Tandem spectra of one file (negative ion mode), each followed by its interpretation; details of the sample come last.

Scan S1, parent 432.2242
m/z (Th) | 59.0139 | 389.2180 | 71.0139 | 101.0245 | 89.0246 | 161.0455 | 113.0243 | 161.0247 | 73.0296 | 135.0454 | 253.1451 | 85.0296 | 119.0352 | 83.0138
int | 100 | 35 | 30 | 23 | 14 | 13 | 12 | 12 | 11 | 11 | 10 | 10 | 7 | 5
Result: Ion formula C20H34NO9-; adduct and structure open. (p = 0.94). CE 27.5.
Peak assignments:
m/z 389.2180 C19H33O8- (loss of HNCO)
m/z 253.1451 C14H21O4-
m/z 161.0455 C6H9O5-
m/z 161.0247 C9H5O3-
m/z 135.0454 C8H7O2-
m/z 119.0352 C4H7O4-
m/z 113.0243 C5H5O3-
m/z 101.0245 C4H5O3-
m/z 89.0246 C3H5O3-
m/z 85.0296 C4H5O2-
m/z 83.0138 C4H3O2-
m/z 73.0296 C3H5O2-
m/z 71.0139 C3H3O2-
m/z 59.0139 C2H3O2-

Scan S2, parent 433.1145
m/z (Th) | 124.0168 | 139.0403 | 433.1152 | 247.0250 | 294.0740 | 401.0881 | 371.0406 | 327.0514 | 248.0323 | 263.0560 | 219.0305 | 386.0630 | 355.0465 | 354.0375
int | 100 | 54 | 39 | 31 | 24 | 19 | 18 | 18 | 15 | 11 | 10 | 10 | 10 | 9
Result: Ion C21H21O10-, likely [M-H]- of C21H22O10; structure open. (p = 0.98). CE 27.5.
Peak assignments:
m/z 433.1152 C21H21O10- (precursor)
m/z 401.0881 C20H17O9- (loss of CH4O)
m/z 371.0406 C18H11O9- (loss of C3H10O)
m/z 355.0465 C18H11O8- (loss of C3H10O2)
m/z 327.0514 C17H11O7-
m/z 294.0740 C14H14O7-•
m/z 263.0560 C13H11O6-
m/z 248.0323 C12H8O6-•
m/z 247.0250 C12H7O6-
m/z 219.0305 C11H7O5-
m/z 139.0403 C7H7O3-
m/z 124.0168 C6H4O3-•

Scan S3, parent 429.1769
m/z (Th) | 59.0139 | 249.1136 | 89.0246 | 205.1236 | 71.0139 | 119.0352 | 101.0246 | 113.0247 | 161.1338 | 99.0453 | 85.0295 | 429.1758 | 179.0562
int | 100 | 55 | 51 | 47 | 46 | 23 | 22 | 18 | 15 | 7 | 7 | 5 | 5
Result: Level 3: related to the [M-H]- ion of 12:4+3O fatty acyl hexoside, O=C(O)CC1CCC(=O)C1CC=CCCOC1OC(CO)C(O)C(O)C1O, with +C2H2O (+42.0106 Da). Likely C20H30O10, observed as [M-H]-. Suggests an acetyl group added. The link is tentative. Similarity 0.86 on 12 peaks. CE 27.5.
Peak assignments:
m/z 429.1758 C20H29O10- (precursor)
m/z 249.1136 C14H17O4-
m/z 205.1236 C13H17O2-
m/z 119.0352 C4H7O4-
m/z 113.0247 C5H5O3-
m/z 101.0246 C4H5O3-
m/z 99.0453 C5H7O2-
m/z 89.0246 C3H5O3-
m/z 85.0295 C4H5O2-
m/z 71.0139 C3H3O2-
m/z 59.0139 C2H3O2-

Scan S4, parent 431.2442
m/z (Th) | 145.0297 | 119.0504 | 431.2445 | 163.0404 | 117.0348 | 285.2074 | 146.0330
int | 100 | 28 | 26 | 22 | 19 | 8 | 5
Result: Ion C25H35O6-, likely [M-H]- of C25H36O6; structure open. (p = 0.98). CE 27.5.
Peak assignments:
m/z 431.2445 C25H35O6- (precursor)
m/z 285.2074 C16H29O4-
m/z 163.0404 C9H7O3-
m/z 145.0297 C9H5O2-
m/z 119.0504 C8H7O-
m/z 117.0348 C8H5O-

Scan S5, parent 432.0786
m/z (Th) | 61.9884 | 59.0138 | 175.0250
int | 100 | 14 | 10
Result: Formula only (level 4): ion C16H18NO13-; adduct uncertain. CE 27.5.
Peak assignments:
m/z 175.0250 C6H7O6-
m/z 59.0138 C2H3O2-

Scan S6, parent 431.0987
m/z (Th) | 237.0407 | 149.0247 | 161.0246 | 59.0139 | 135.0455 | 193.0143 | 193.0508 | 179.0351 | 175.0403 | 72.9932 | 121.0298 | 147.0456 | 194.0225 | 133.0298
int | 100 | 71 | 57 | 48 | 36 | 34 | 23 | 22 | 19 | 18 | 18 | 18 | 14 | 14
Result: Ion formula C21H19O10-; adduct and structure open. (p = 0.99). CE 27.5.
Peak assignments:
m/z 237.0407 C11H9O6-
m/z 194.0225 C9H6O5-•
m/z 193.0508 C10H9O4-
m/z 193.0143 C9H5O5-
m/z 179.0351 C9H7O4-
m/z 175.0403 C10H7O3-
m/z 161.0246 C9H5O3-
m/z 149.0247 C8H5O3-
m/z 147.0456 C9H7O2-
m/z 135.0455 C8H7O2-
m/z 133.0298 C8H5O2-
m/z 121.0298 C7H5O2-
m/z 72.9932 C2HO3-
m/z 59.0139 C2H3O2-

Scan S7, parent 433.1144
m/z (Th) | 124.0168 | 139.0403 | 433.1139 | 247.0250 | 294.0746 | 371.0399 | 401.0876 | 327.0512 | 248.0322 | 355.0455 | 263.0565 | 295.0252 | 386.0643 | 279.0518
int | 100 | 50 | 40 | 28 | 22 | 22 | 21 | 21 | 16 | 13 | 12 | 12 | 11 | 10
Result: Ion C21H21O10-, likely [M-H]- of C21H22O10; structure open. (p = 0.98). CE 27.5.
Peak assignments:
m/z 433.1139 C21H21O10- (precursor)
m/z 401.0876 C20H17O9- (loss of CH4O)
m/z 386.0643 C19H14O9-•
m/z 355.0455 C18H11O8- (loss of C3H10O2)
m/z 327.0512 C17H11O7-
m/z 294.0746 C14H14O7-•
m/z 279.0518 C13H11O7-
m/z 263.0565 C13H11O6-
m/z 248.0322 C12H8O6-•
m/z 247.0250 C12H7O6-
m/z 139.0403 C7H7O3-
m/z 124.0168 C6H4O3-•

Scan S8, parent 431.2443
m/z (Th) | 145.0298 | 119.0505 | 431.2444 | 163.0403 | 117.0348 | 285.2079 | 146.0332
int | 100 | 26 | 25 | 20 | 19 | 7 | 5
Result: Ion C25H35O6-, likely [M-H]- of C25H36O6; structure open. (p = 0.98). CE 27.5.
Peak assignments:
m/z 431.2444 C25H35O6- (precursor)
m/z 285.2079 C16H29O4-
m/z 163.0403 C9H7O3-
m/z 145.0298 C9H5O2-
m/z 119.0505 C8H7O-
m/z 117.0348 C8H5O-

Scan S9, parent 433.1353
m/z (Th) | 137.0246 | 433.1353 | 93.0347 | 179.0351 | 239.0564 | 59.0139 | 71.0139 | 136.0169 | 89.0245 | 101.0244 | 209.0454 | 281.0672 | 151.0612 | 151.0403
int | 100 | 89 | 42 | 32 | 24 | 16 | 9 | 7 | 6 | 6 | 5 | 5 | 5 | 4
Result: Ion C18H25O12-, likely [M-H]- of C18H26O12; structure open. Likely class: Fatty Acyls. (p = 1.00). CE 27.5.
Structure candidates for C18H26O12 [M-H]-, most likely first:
O=C(OCC1OC(OCC(O)C(O)C(O)CO)C(O)C(O)C1O)c1ccc(O)cc1 (0.07)
O=C(OCC1OC(OCC(O)(CO)C(O)CO)C(O)C(O)C1O)c1ccc(O)cc1 (in silico) (0.04)
not listed (0.89)
Peak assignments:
m/z 433.1353 C18H25O12- (precursor)
m/z 281.0672 C13H13O7-
m/z 239.0564 C11H11O6-
m/z 209.0454 C10H9O5-
m/z 179.0351 C9H7O4-
m/z 151.0612 C5H11O5-
m/z 151.0403 C8H7O3-
m/z 137.0246 C7H5O3-
m/z 101.0244 C4H5O3-
m/z 93.0347 C6H5O-
m/z 89.0245 C3H5O3-
m/z 71.0139 C3H3O2-
m/z 59.0139 C2H3O2-

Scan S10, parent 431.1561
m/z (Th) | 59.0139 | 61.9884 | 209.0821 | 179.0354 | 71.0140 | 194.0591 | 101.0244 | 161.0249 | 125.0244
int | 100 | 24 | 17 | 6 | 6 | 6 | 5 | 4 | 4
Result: Ion formula C19H27O11-; adduct and structure open. Likely class: Organooxygen compounds. (p = 1.00). CE 27.5.
Peak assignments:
m/z 209.0821 C11H13O4-
m/z 179.0354 C9H7O4-
m/z 161.0249 C9H5O3-
m/z 125.0244 C6H5O3-
m/z 101.0244 C4H5O3-
m/z 71.0140 C3H3O2-
m/z 59.0139 C2H3O2-

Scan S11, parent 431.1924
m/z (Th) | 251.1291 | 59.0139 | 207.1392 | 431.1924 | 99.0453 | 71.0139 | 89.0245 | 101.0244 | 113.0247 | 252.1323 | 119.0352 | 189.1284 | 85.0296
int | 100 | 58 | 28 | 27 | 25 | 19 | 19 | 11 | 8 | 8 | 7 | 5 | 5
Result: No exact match. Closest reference: 12:4+3O fatty acyl hexoside, O=C(O)CC1CCC(=O)C1CC=CCCOC1OC(CO)C(O)C(O)C1O ([M-H]- 387.1661), shifted by +44.0262 (+C2H4O). So [M-H]- of C20H32O10. The scaffold is a hypothesis. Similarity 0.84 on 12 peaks. CE 27.5.
Peak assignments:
m/z 431.1924 C20H31O10- (precursor)
m/z 251.1291 C14H19O4-
m/z 207.1392 C13H19O2-
m/z 119.0352 C4H7O4-
m/z 113.0247 C5H5O3-
m/z 101.0244 C4H5O3-
m/z 99.0453 C5H7O2-
m/z 89.0245 C3H5O3-
m/z 85.0296 C4H5O2-
m/z 71.0139 C3H3O2-
m/z 59.0139 C2H3O2-

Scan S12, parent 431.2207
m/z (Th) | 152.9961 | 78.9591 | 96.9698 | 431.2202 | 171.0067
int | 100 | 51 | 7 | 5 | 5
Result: Lipid LPA 18:3 (C21H37O7P, [M-H]-); chains and positions are not fixed. (p = 0.97). CE 27.5.
Peak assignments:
m/z 431.2202 C21H36O7P- (precursor)
m/z 171.0067 C3H8O6P-
m/z 152.9961 C3H6O5P-
m/z 96.9698 H2O4P-
m/z 78.9591 O3P-

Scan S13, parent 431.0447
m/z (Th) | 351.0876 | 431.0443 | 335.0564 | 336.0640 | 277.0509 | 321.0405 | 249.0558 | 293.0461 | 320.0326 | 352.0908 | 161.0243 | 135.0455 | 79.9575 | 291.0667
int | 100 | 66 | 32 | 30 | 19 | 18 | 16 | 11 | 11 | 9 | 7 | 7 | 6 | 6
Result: Ion C20H15O9S-, likely [M-H]- of C20H16O9S; structure open. (p = 0.99). CE 27.5.
Peak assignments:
m/z 431.0443 C20H15O9S- (precursor)
m/z 351.0876 C20H15O6- (loss of SO3)
m/z 336.0640 C19H12O6-•
m/z 335.0564 C19H11O6- (loss of CH4O3S)
m/z 293.0461 C17H9O5-
m/z 291.0667 C18H11O4-
m/z 277.0509 C17H9O4-
m/z 249.0558 C16H9O3-
m/z 161.0243 C9H5O3-
m/z 135.0455 C8H7O2-

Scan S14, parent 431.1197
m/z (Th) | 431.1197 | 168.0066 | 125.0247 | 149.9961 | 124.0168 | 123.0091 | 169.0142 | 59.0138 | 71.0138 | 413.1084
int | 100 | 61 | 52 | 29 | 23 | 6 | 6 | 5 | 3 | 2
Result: Ion C18H23O12-, likely [M-H]- of C18H24O12; structure open. (p = 1.00). CE 27.5.
Peak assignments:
m/z 431.1197 C18H23O12- (precursor)
m/z 413.1084 C18H21O11- (loss of H2O)
m/z 169.0142 C7H5O5-
m/z 168.0066 C7H4O5-•
m/z 125.0247 C6H5O3-
m/z 124.0168 C6H4O3-•
m/z 71.0138 C3H3O2-
m/z 59.0138 C2H3O2-

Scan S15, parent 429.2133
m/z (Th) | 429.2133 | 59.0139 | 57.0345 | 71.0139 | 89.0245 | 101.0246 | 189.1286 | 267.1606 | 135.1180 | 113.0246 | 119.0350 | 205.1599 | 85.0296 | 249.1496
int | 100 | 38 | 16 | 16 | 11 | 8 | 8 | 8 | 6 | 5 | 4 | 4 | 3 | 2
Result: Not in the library, but it fragments like a known compound (CC(=CCC(COC1OC(CO)C(O)C(O)C1O)C(C)C(=O)O)CC1CC(C)C(=O)O1) offset by -15.9949 = -O. Formula C21H34O9, [M-H]-. Probably one oxygen fewer (a deoxy form); the site is not known. The link is tentative. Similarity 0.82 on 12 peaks. CE 27.5.
Peak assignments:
m/z 429.2133 C21H33O9- (precursor)
m/z 205.1599 C14H21O-
m/z 119.0350 C4H7O4-
m/z 113.0246 C5H5O3-
m/z 101.0246 C4H5O3-
m/z 89.0245 C3H5O3-
m/z 85.0296 C4H5O2-
m/z 71.0139 C3H3O2-
m/z 59.0139 C2H3O2-
m/z 57.0345 C3H5O-

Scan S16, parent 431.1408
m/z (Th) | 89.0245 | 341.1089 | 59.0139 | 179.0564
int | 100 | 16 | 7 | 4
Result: Tentative composition C15H27O14-. (p = 0.77). CE 27.5.
Peak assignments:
m/z 341.1089 C12H21O11- (loss of C3H6O3)
m/z 179.0564 C6H11O6-
m/z 89.0245 C3H5O3-
m/z 59.0139 C2H3O2-

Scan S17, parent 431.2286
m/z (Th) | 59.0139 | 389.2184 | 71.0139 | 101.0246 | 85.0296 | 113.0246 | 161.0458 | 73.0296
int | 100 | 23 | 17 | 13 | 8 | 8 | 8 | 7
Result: Ion formula C21H35O9-; adduct and structure open. (p = 1.00). CE 27.5.
Peak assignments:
m/z 389.2184 C19H33O8- (loss of C2H2O)
m/z 161.0458 C6H9O5-
m/z 113.0246 C5H5O3-
m/z 101.0246 C4H5O3-
m/z 85.0296 C4H5O2-
m/z 73.0296 C3H5O2-
m/z 71.0139 C3H3O2-
m/z 59.0139 C2H3O2-

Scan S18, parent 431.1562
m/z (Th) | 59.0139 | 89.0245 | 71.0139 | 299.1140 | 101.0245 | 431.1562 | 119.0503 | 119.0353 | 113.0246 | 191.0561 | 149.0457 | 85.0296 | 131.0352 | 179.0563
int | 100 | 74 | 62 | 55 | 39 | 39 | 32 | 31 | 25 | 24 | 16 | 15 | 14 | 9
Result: [M-H]-, C19H28O11, OCC1(O)COC(OCC2OC(OCCc3ccc(O)cc3)C(O)C(O)C2O)C1O, osmanthuside H [level 2] Alternative with the same formula: Darendoside A (OCC1OC(OCCc2ccc(O)cc2)C(OC2OCC(O)(CO)C2O)C(O)C1O). (Organooxygen compounds). CE 27.5.
Peak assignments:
m/z 431.1562 C19H27O11- (precursor)
m/z 299.1140 C14H19O7-
m/z 191.0561 C7H11O6-
m/z 179.0563 C6H11O6-
m/z 149.0457 C5H9O5-
m/z 131.0352 C5H7O4-
m/z 119.0503 C8H7O-
m/z 119.0353 C4H7O4-
m/z 113.0246 C5H5O3-
m/z 101.0245 C4H5O3-
m/z 89.0245 C3H5O3-
m/z 85.0296 C4H5O2-
m/z 71.0139 C3H3O2-
m/z 59.0139 C2H3O2-

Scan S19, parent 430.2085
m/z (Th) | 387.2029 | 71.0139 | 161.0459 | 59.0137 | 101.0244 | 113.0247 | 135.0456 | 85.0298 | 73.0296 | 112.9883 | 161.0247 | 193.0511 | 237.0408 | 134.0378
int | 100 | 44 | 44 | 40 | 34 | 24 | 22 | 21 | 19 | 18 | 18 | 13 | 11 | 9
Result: Tentative composition C20H32NO9-. (p = 0.67). CE 27.5.
Peak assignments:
m/z 387.2029 C19H31O8- (loss of HNCO)
m/z 193.0511 C10H9O4-
m/z 161.0459 C6H9O5-
m/z 161.0247 C9H5O3-
m/z 135.0456 C8H7O2-
m/z 113.0247 C5H5O3-
m/z 112.9883 C4HO4-
m/z 101.0244 C4H5O3-
m/z 85.0298 C4H5O2-
m/z 73.0296 C3H5O2-
m/z 71.0139 C3H3O2-
m/z 59.0137 C2H3O2-

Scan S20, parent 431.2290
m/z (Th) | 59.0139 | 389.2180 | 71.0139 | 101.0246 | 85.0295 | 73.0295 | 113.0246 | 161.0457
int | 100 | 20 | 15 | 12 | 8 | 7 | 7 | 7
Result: Ion formula C21H35O9-; adduct and structure open. (p = 1.00). CE 27.5.
Peak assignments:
m/z 389.2180 C19H33O8- (loss of C2H2O)
m/z 161.0457 C6H9O5-
m/z 113.0246 C5H5O3-
m/z 101.0246 C4H5O3-
m/z 85.0295 C4H5O2-
m/z 73.0295 C3H5O2-
m/z 71.0139 C3H3O2-
m/z 59.0139 C2H3O2-

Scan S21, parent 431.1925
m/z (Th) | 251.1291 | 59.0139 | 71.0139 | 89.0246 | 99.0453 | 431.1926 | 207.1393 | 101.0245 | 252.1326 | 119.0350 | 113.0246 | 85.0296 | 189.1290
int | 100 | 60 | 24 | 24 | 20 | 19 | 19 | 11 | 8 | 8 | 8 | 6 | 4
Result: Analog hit: 12:4+3O fatty acyl hexoside | O=C(O)CC1CCC(=O)C1CC=CCCOC1OC(CO)C(O)C(O)C1O | [M-H]- | delta +44.0262 | +C2H4O. That gives C20H32O10 ([M-H]-). Treat the relationship as a lead only. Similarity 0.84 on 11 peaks. CE 27.5.
Peak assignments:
m/z 431.1926 C20H31O10- (precursor)
m/z 251.1291 C14H19O4-
m/z 207.1393 C13H19O2-
m/z 119.0350 C4H7O4-
m/z 113.0246 C5H5O3-
m/z 101.0245 C4H5O3-
m/z 99.0453 C5H7O2-
m/z 89.0246 C3H5O3-
m/z 85.0296 C4H5O2-
m/z 71.0139 C3H3O2-
m/z 59.0139 C2H3O2-

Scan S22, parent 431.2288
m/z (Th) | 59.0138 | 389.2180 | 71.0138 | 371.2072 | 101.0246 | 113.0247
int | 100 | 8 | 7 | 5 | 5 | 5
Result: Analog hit: a known compound | CC(=O)C=CC1C(C)CC(OC2OC(CO)C(O)C(O)C2O)CC1(C)C | [M+HCOO]- | delta +14.0157 | +CH2. Formula C20H34O7, [M+HCOO]-. Probably one more CH2 (methylated form or homolog); the site is not known. CE 27.5.
Peak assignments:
m/z 371.2072 C19H31O7- (loss of C2H4O2)
m/z 113.0247 C5H5O3-
m/z 101.0246 C4H5O3-
m/z 71.0138 C3H3O2-
m/z 59.0138 C2H3O2-

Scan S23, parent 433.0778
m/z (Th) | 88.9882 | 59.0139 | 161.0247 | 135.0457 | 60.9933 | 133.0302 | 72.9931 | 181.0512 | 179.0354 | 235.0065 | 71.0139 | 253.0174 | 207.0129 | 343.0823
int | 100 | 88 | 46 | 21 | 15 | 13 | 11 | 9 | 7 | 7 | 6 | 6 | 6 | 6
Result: Tentative composition C20H17O11-. (p = 0.82). CE 27.5.
Peak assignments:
m/z 343.0823 C18H15O7- (loss of C2H2O4)
m/z 181.0512 C9H9O4-
m/z 179.0354 C9H7O4-
m/z 161.0247 C9H5O3-
m/z 135.0457 C8H7O2-
m/z 133.0302 C8H5O2-
m/z 88.9882 C2HO4-
m/z 72.9931 C2HO3-
m/z 71.0139 C3H3O2-
m/z 60.9933 CHO3-
m/z 59.0139 C2H3O2-

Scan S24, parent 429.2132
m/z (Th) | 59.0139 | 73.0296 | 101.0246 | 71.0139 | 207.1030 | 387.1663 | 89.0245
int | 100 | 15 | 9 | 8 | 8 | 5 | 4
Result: Ion C21H33O9-, likely [M-H]- of C21H34O9; structure open. (p = 0.71). CE 27.5.
Peak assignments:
m/z 387.1663 C18H27O9- (loss of C3H6)
m/z 207.1030 C12H15O3-
m/z 101.0246 C4H5O3-
m/z 89.0245 C3H5O3-
m/z 73.0296 C3H5O2-
m/z 71.0139 C3H3O2-
m/z 59.0139 C2H3O2-

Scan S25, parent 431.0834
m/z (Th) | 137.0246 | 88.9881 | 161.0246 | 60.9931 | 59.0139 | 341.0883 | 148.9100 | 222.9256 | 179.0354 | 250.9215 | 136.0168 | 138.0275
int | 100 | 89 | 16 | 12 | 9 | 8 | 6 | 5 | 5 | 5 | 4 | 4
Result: C17H19O13- fits the precursor and fragments; [M-H]- of C17H20O13. Structure not assigned. CE 27.5.
Peak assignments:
m/z 341.0883 C15H17O9- (loss of C2H2O4)
m/z 179.0354 C9H7O4-
m/z 161.0246 C9H5O3-
m/z 137.0246 C7H5O3-
m/z 88.9881 C2HO4-
m/z 60.9931 CHO3-
m/z 59.0139 C2H3O2-

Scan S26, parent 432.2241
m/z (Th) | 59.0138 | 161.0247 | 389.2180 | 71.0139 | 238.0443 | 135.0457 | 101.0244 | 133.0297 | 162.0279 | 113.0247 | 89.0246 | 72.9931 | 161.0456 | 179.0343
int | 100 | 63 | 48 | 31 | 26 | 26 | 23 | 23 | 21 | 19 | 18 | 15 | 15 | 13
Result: Ion formula C20H34NO9-; adduct and structure open. (p = 0.94). CE 27.5.
Peak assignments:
m/z 389.2180 C19H33O8- (loss of HNCO)
m/z 179.0343 C9H7O4-
m/z 161.0456 C6H9O5-
m/z 161.0247 C9H5O3-
m/z 135.0457 C8H7O2-
m/z 133.0297 C8H5O2-
m/z 113.0247 C5H5O3-
m/z 101.0244 C4H5O3-
m/z 89.0246 C3H5O3-
m/z 72.9931 C2HO3-
m/z 71.0139 C3H3O2-
m/z 59.0138 C2H3O2-

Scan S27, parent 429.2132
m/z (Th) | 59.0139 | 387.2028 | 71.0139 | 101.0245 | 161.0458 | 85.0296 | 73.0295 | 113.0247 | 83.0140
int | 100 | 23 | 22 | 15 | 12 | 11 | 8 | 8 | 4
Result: Ion C21H33O9-, likely [M-H]- of C21H34O9; structure open. (p = 0.98). CE 27.5.
Peak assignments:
m/z 387.2028 C19H31O8- (loss of C2H2O)
m/z 161.0458 C6H9O5-
m/z 113.0247 C5H5O3-
m/z 101.0245 C4H5O3-
m/z 85.0296 C4H5O2-
m/z 83.0140 C4H3O2-
m/z 73.0295 C3H5O2-
m/z 71.0139 C3H3O2-
m/z 59.0139 C2H3O2-

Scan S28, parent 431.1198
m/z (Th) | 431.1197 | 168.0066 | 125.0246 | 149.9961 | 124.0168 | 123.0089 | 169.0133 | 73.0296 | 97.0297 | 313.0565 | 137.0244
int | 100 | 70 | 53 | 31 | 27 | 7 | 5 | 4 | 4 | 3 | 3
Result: Ion C18H23O12-, likely [M-H]- of C18H24O12; structure open. (p = 1.00). CE 27.5.
Peak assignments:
m/z 431.1197 C18H23O12- (precursor)
m/z 313.0565 C13H13O9-
m/z 168.0066 C7H4O5-•
m/z 137.0244 C7H5O3-
m/z 125.0246 C6H5O3-
m/z 124.0168 C6H4O3-•
m/z 97.0297 C5H5O2-
m/z 73.0296 C3H5O2-

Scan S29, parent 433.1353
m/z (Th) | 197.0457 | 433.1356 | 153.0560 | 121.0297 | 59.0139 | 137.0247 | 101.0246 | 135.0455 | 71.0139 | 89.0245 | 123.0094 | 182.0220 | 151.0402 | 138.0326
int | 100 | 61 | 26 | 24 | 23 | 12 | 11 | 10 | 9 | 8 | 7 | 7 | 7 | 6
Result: Ion formula C18H25O12-; adduct and structure open. Likely class: Tannins. (p = 1.00). CE 27.5.
Peak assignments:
m/z 433.1356 C18H25O12- (precursor)
m/z 197.0457 C9H9O5-
m/z 153.0560 C8H9O3-
m/z 151.0402 C8H7O3-
m/z 137.0247 C7H5O3-
m/z 135.0455 C8H7O2-
m/z 121.0297 C7H5O2-
m/z 101.0246 C4H5O3-
m/z 89.0245 C3H5O3-
m/z 71.0139 C3H3O2-
m/z 59.0139 C2H3O2-

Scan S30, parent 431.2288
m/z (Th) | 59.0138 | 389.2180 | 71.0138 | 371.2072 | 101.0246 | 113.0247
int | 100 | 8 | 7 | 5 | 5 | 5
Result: Level 3: related to the [M+HCOO]- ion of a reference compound, CC(=O)C=CC1C(C)CC(OC2OC(CO)C(O)C(O)C2O)CC1(C)C, with +CH2 (+14.0157 Da). Ion C21H35O9-, neutral C20H34O7. Reads as one more CH2 (methylated form or homolog). CE 27.5.
Peak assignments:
m/z 371.2072 C19H31O7- (loss of C2H4O2)
m/z 113.0247 C5H5O3-
m/z 101.0246 C4H5O3-
m/z 71.0138 C3H3O2-
m/z 59.0138 C2H3O2-
